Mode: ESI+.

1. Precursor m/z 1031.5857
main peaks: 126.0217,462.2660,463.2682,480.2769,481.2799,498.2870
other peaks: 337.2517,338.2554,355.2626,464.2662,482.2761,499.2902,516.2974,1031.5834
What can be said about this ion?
Composition C52H91N2O14S2+; not identified further. Class: Steroids and steroid derivatives. Confidence 1.00. tR 5.1 min.
Structure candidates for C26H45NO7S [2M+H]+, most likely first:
taurohyocholic acid, CC(CCC(=O)NCCS(=O)(=O)O)C1CCC2C3C(O)C(O)C4CC(O)CCC4(C)C3CCC12C: 30%
something else: 70%

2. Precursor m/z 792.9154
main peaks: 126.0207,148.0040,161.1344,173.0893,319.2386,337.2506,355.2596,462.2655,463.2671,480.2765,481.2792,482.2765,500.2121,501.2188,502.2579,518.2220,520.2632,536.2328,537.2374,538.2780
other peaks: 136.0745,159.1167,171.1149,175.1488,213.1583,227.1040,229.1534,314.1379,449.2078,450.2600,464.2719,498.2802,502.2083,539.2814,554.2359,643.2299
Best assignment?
Not annotated. tR 5.1 min.

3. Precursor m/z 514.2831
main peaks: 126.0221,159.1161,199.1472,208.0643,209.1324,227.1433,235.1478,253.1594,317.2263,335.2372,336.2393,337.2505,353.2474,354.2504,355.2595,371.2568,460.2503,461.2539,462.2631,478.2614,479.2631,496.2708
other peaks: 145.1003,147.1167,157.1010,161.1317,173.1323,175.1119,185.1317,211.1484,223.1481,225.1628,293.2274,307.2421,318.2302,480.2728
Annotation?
Composition C26H44NO7S+; not identified further. Confidence 1.00. tR 5.2 min.

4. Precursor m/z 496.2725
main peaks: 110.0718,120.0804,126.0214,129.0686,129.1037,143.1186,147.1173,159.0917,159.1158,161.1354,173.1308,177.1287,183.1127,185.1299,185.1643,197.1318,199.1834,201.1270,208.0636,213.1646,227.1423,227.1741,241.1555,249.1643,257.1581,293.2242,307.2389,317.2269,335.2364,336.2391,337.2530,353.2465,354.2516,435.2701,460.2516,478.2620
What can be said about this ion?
Composition C26H42NO6S+; not identified further. Class: Steroids and steroid derivatives. Confidence 0.98. tR 5.3 min.

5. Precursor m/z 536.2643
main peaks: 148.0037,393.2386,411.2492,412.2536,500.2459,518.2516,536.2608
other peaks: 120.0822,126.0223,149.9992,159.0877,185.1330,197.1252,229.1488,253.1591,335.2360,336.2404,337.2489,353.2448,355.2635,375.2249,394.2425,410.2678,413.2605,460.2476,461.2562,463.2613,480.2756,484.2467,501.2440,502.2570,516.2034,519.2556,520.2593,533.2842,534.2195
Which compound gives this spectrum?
[M+Na]+ of C26H43NO7S; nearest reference CC(CCC(=O)NCCS(=O)(=O)O)C1CCC2C3C(O)CC4CC(=O)CCC4(C)C3CC(O)C12C, or a close isomer. tR 5.3 min.

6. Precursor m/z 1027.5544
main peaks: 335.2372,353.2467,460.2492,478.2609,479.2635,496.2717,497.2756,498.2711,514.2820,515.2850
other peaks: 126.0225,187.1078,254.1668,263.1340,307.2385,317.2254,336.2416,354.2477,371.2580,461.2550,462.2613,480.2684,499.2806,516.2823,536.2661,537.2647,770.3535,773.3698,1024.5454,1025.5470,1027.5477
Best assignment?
Composition C52H87N2O14S2+; not identified further. Class: Steroids and steroid derivatives. Confidence 0.99. tR 5.3 min.

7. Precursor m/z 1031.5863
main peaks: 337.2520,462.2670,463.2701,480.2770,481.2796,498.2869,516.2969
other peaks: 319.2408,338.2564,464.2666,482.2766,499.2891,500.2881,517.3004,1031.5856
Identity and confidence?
Composition C52H91N2O14S2+; not identified further. Confidence 1.00. tR 5.7 min.

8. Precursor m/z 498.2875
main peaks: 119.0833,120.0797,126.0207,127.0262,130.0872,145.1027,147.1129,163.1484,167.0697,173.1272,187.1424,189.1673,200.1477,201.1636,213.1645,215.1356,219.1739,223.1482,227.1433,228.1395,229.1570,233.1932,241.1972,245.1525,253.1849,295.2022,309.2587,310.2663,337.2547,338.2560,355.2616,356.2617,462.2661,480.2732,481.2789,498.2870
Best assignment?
Main product ions: 355.2616 C24H35O2+, 337.2547 C21H37OS+, 126.0207 C2H8NO3S+. Ion C26H44NO6S+, likely [M+H]+ of C26H43NO6S; structure open. Class: Steroids and steroid derivatives. Confidence 0.91. tR 6.2 min.

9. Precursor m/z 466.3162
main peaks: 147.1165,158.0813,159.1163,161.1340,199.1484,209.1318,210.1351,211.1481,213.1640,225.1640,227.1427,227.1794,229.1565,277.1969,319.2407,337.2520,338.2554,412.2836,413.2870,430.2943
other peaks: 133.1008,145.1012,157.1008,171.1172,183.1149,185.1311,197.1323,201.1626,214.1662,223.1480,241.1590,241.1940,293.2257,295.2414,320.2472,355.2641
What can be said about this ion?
Level 2: glycocholic acid | C26H43NO6 | [M+H]+ | CC(CCC(=O)NCC(=O)O)C1CCC2C3C(O)CC4CC(O)CCC4(C)C3CC(O)C12C. Compound class: Lipids and lipid-like molecules / Steroids and steroid derivatives. tR 6.2 min.

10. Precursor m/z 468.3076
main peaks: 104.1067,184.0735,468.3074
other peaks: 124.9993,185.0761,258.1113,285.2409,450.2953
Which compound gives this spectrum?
lysophosphatidylcholine; LPC 14:0; C22H46NO7P; [M+H]+. Branching and the place of the chain on the backbone are not determined. tR 7.9 min.

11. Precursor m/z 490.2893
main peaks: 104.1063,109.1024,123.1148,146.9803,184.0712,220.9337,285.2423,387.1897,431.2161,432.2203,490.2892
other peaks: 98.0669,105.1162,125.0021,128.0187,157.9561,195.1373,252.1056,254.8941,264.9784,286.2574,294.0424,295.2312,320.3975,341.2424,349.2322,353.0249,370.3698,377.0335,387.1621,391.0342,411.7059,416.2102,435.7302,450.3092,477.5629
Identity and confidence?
Fragment formulas: 431.2161 C19H37NaO7P+, 387.1897 C17H33NaO6P+, 285.2423 C17H33O3+, 195.1373 C12H19O2+, 104.1063 C5H14NO+. [M+Na]+ of LPC 14:0, C22H46NO7P. Confidence 0.93. tR 8.0 min.

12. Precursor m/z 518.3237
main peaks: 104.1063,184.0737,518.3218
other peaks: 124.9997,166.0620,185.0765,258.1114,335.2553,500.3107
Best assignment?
LPC 18:3, C26H48NO7P, [M+H]+; lysophosphatidylcholine by its class-specific fragments. tR 8.1 min.

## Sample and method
Organism: Mus musculus
Acquired on: maXis
Preparation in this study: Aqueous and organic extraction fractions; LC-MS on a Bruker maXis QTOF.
Extract: aqueous
Study: Mouse dataset
Accession: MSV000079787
